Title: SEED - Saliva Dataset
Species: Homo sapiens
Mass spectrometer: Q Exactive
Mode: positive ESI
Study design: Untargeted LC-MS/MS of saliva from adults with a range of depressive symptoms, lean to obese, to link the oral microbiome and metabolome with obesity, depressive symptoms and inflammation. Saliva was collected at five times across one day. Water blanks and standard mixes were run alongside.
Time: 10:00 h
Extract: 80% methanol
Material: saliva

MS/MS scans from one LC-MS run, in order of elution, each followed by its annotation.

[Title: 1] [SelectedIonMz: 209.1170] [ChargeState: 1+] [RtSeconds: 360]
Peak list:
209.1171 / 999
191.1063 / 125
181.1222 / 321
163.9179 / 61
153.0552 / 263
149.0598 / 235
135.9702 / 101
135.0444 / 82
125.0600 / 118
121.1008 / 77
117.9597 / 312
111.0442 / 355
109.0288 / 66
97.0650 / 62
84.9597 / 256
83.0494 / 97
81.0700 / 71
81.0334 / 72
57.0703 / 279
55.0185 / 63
Ion formula C12H17O3+; adduct and structure open.
Annotated peaks: 55.0185 C3H3O+ | 57.0703 C4H9+ | 81.0334 C5H5O+ | 81.0700 C6H9+ | 83.0494 C5H7O+ | 97.0650 C6H9O+ | 109.0288 C6H5O2+ | 111.0442 C6H7O2+ | 121.1008 C9H13+ | 125.0600 C7H9O2+ | 135.0444 C8H7O2+ | 149.0598 C9H9O2+ | 153.0552 C8H9O3+ | 181.1222 C11H17O2+ | 191.1063 C12H15O2+ | 209.1171 C12H17O3+ precursor

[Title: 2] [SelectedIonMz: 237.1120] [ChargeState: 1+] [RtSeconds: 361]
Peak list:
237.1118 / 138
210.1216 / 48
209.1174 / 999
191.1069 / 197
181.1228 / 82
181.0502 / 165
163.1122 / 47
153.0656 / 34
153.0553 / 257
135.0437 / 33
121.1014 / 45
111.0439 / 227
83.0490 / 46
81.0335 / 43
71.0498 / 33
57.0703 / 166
Ion formula C13H17O4+; adduct and structure open.
Annotated peaks: 57.0703 C4H9+ | 81.0335 C5H5O+ | 83.0490 C5H7O+ | 111.0439 C6H7O2+ | 121.1014 C9H13+ | 153.0553 C8H9O3+ | 163.1122 C11H15O+ | 181.0502 C9H9O4+ | 181.1228 C11H17O2+ | 191.1069 C12H15O2+ | 209.1174 C12H17O3+ | 237.1118 C13H17O4+ precursor

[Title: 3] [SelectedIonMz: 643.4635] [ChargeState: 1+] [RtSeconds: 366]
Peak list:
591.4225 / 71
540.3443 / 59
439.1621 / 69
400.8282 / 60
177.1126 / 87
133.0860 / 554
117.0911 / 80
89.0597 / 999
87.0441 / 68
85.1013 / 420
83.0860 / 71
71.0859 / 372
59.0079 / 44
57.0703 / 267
C32H67O12+; most likely C32H66O12 as [M+H]+. No structure assigned. Likely class: Organooxygen compounds.
Ranked candidates for C32H66O12 [M+H]+: 49% CCCCCCCCCCOCCOCCOCCOCCOCCOCCOCCOCCOCCOCCOCCO | 51% something else
Annotated peaks: 57.0703 C4H9+ | 71.0859 C5H11+ | 83.0860 C6H11+ | 85.1013 C6H13+ | 87.0441 C4H7O2+ | 89.0597 C4H9O2+ | 117.0911 C6H13O2+ | 133.0860 C6H13O3+ | 177.1126 C8H17O4+

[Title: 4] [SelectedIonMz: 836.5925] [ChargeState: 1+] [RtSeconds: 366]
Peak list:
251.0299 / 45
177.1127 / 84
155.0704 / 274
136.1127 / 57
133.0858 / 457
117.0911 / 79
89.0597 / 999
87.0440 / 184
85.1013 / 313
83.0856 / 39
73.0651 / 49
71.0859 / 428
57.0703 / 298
C40H86NO16+; most likely C40H82O16 as [M+NH4]+. No structure assigned. Likely class: Organooxygen compounds.
Ranked candidates for C40H82O16 [M+NH4]+: 48% CCCCCCCCCCOCCOCCOCCOCCOCCOCCOCCOCCOCCOCCOCCOCCOCCOCCOCCO | 52% something else
Annotated peaks: 57.0703 C4H9+ | 71.0859 C5H11+ | 73.0651 C4H9O+ | 85.1013 C6H13+ | 87.0440 C4H7O2+ | 89.0597 C4H9O2+ | 117.0911 C6H13O2+ | 133.0858 C6H13O3+ | 155.0704 C8H11O3+ | 177.1127 C8H17O4+

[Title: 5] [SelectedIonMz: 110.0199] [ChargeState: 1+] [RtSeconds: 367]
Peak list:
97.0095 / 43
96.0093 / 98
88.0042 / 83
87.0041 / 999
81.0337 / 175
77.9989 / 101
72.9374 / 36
No confident match or formula.

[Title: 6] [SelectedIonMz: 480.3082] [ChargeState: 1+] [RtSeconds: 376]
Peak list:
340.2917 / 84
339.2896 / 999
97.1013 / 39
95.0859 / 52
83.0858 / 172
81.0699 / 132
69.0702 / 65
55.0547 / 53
lysophosphatidylethanolamine; LPE 18:1; C23H46NO7P; [M+H]+.
Annotated peaks: 55.0547 C4H7+ | 69.0702 C5H9+ | 81.0699 C6H9+ | 83.0858 C6H11+ | 95.0859 C7H11+ | 339.2896 C21H39O3+

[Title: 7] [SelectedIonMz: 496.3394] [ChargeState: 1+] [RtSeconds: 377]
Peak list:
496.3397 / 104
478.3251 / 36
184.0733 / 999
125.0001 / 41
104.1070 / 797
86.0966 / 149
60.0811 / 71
Fragments are those of a lysophosphatidylcholine. Mass fits LPC 16:0, C24H50NO7P, as [M+H]+.
Annotated peaks: 60.0811 C3H10N+ | 86.0966 C5H12N+ | 104.1070 C5H14NO+ | 125.0001 C2H6O4P+ | 184.0733 C5H15NO4P+ | 496.3397 C24H51NO7P+ precursor

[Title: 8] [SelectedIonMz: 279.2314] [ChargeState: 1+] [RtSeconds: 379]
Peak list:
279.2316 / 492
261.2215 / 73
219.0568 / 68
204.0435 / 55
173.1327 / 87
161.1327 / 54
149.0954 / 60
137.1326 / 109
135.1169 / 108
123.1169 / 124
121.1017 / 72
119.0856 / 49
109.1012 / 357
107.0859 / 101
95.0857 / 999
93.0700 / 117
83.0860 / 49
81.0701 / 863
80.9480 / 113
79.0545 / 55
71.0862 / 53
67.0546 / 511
Ion formula C18H31O2+; adduct and structure open.
Annotated peaks: 67.0546 C5H7+ | 71.0862 C5H11+ | 79.0545 C6H7+ | 81.0701 C6H9+ | 83.0860 C6H11+ | 93.0700 C7H9+ | 95.0857 C7H11+ | 107.0859 C8H11+ | 109.1012 C8H13+ | 119.0856 C9H11+ | 121.1017 C9H13+ | 123.1169 C9H15+ | 135.1169 C10H15+ | 137.1326 C10H17+ | 149.0954 C10H13O+ | 161.1327 C12H17+ | 261.2215 C18H29O+ | 279.2316 C18H31O2+ precursor

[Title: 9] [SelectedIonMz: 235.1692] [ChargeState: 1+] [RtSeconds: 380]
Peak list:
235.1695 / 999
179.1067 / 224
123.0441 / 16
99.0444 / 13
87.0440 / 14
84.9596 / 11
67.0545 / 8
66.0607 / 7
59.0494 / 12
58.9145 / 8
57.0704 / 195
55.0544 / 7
Ion formula C15H23O2+; adduct and structure open.
Annotated peaks: 57.0704 C4H9+ | 59.0494 C3H7O+ | 87.0440 C4H7O2+ | 99.0444 C5H7O2+ | 123.0441 C7H7O2+ | 179.1067 C11H15O2+ | 235.1695 C15H23O2+ precursor

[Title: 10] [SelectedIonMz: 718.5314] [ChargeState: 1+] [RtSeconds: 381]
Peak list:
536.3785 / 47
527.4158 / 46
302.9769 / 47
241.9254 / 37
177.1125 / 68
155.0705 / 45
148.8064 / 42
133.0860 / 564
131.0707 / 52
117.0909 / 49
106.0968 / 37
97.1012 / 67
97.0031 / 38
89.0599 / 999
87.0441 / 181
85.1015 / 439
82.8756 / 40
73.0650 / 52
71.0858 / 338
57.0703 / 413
C35H76NO13+; most likely C35H72O13 as [M+NH4]+. No structure assigned.
Ranked candidates for C35H72O13 [M+NH4]+: 48% CCCCCCCCCCCOCCOCCOCCOCCOCCOCCOCCOCCOCCOCCOCCOCCO | 52% something else
Annotated peaks: 57.0703 C4H9+ | 71.0858 C5H11+ | 73.0650 C4H9O+ | 85.1015 C6H13+ | 87.0441 C4H7O2+ | 89.0599 C4H9O2+ | 97.1012 C7H13+ | 117.0909 C6H13O2+ | 131.0707 C6H11O3+ | 133.0860 C6H13O3+ | 155.0705 C8H11O3+ | 177.1125 C8H17O4+

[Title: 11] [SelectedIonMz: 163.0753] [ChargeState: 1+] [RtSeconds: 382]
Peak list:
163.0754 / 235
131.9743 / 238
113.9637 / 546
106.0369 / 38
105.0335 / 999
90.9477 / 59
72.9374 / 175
Ion formula C10H11O2+; adduct and structure open.
Ranked candidates: 30% Benzoylacetone, CC(=O)CC(=O)c1ccccc1 as [M+H]+ | 6% Allyl benzoate, C=CCOC(=O)c1ccccc1 as [M+H]+ | 5% 2-hydroxypropyl benzoate, CC(O)COC(=O)c1ccccc1 as [M+H-H2O]+ | 3% 3-hydroxypropyl benzoate, O=C(OCCCO)c1ccccc1 as [M+H-H2O]+ | 56% something else
Annotated peaks: 105.0335 C7H5O+ | 163.0754 C10H11O2+ precursor

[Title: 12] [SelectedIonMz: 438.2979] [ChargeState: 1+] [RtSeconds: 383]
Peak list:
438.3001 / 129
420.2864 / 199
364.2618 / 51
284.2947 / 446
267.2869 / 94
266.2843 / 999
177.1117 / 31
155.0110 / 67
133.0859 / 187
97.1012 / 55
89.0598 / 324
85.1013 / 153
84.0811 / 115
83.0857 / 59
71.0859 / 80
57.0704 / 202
C21H44NO6P, [M+H]+: LPE O-16:1 or an isomer (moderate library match).
Annotated peaks: 83.0857 C6H11+ | 84.0811 C5H10N+ | 85.1013 C6H13+ | 97.1012 C7H13+ | 155.0110 C3H8O5P+ | 266.2843 C18H36N+ | 284.2947 C18H38NO+ | 364.2618 C18H39NO4P+ | 438.3001 C21H45NO6P+ precursor
